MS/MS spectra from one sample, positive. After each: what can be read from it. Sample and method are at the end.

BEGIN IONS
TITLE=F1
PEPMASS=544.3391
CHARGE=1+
86.0963 7 C5H12N+
104.1073 20 C5H14NO+
124.9996 5
146.9821 20 C2H5NaO4P+
184.0734 100
185.0773 5
339.2906 14 C21H39O3+
340.2945 4
483.2457 3
485.2648 16 C23H43NaO7P+ (C3H9N lost)
486.2683 4
528.3451 3
544.3374 10 precursor
END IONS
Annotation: Ion formula C26H52NNaO7P+; adduct and structure open. Likely class: Glycerophospholipids. Eluted at 6.6 min.

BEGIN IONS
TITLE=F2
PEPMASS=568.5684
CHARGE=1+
184.8871 10
226.9515 4
228.2313 21 C14H30NO+
264.2680 100 C18H34N+
265.2729 16
266.2814 6
282.2766 6
283.2809 4
322.3487 15 C22H44N+
323.3547 5
340.3557 23
341.3612 8
358.3697 5 C22H48NO2+
532.5473 7 C36H70NO+ (2 H2O lost)
550.5565 42 C36H72NO2+ (H2O lost)
551.5562 19
552.5616 5
568.5653 4 precursor
END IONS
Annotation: C36H74NO3+; most likely C36H73NO3 as [M+H]+. No structure assigned. Likely class: Sphingolipids. Eluted at 9.2 min.

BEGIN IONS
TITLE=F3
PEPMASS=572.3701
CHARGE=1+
86.0979 2
104.1072 18 C5H14NO+
184.0736 100 C5H15NO4P+
185.0773 6
339.1944 3
389.3062 4
515.3195 2
554.3599 2
572.3689 12 precursor
END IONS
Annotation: LPC 22:4, C30H54NO7P, [M+H]+; lysophosphatidylcholine by its class-specific fragments. Eluted at 6.9 min.

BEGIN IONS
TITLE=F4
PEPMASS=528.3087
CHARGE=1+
91.0555 6
93.0700 8 C7H9+
95.0856 9 C7H11+
105.0704 9 C8H9+
107.0856 8 C8H11+
117.0701 6 C9H9+
119.0854 8 C9H11+
121.1010 8 C9H13+
131.0856 11 C10H11+
133.1011 12 C10H13+
135.1176 7 C10H15+
145.1009 9 C11H13+
147.1166 10 C11H15+
149.1340 5
157.1013 6 C12H13+
159.1173 9 C12H15+
171.1162 5 C13H15+
184.0743 8 C5H15NO4P+
186.0797 5
198.0520 5 C5H13NO5P+
356.2950 18 C24H38NO+
357.3030 5
358.3133 5
387.2892 100 C25H39O3+
388.2938 28
389.3048 79 C25H41O3+
390.3083 15
483.2478 5
END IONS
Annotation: Ion formula C27H47NO7P+; adduct and structure open. Likely class: Glycerophospholipids. Eluted at 6.5 min.

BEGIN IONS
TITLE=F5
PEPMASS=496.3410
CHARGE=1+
86.0973 7 C5H12N+
104.1078 23 C5H14NO+
125.0010 11 C2H6O4P+
184.0730 100 C5H15NO4P+
185.0775 7
313.2726 6 C19H37O3+
478.3239 5
496.3391 11 precursor
END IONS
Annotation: Fragments are those of a lysophosphatidylcholine. Mass fits LPC 16:0, C24H50NO7P, as [M+H]+. Eluted at 7.1 min.

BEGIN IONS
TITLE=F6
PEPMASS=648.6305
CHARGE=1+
90.9770 8
158.9635 5
176.0653 4
200.9551 4
226.9511 10
252.2684 13 C17H34N+
264.2690 100 C18H34N+
265.2732 27
282.2794 25 C18H36NO+
283.2831 5
613.6191 4
630.6191 7 C42H80NO2+ (H2O lost)
END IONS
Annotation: Cer 18:1;O2/24:1, C42H81NO3, [M+H]+; ceramide by its class-specific fragments. Eluted at 12.2 min.

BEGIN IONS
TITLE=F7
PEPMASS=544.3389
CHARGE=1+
86.0960 5 C5H12N+
104.1072 24 C5H14NO+
124.9996 3
146.9823 15 C2H5NaO4P+
184.0735 100
185.0765 7
337.2701 3
339.2891 6
459.2407 4
483.2486 8
484.2546 3
485.2654 24 C23H43NaO7P+ (C3H9N lost)
486.2663 7
487.2731 3
544.3395 7 precursor
END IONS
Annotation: Ion formula C26H52NNaO7P+; adduct and structure open. Likely class: Glycerophospholipids. Eluted at 6.8 min.

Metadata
Sample origin: Kyphosus
Instrument: maXis
Preparation in this study: Digesta homogenized in 50% MeOH/H2O (1:20 w/v), extracted at 4 C, dried, reconstituted with sulfadimethoxine internal standard. Kinetex polar C18 column, water/acetonitrile with 0.1% formic acid, Bruker maXis HD qToF, ESI positive, DDA.
Method: polar C18, ESI positive, DDA, maXis HD
Gut section: stomach
Material: gut digesta
Extract: 50% MeOH/H2O
Data set: Fishgut Samples from Kona June 2019
Repository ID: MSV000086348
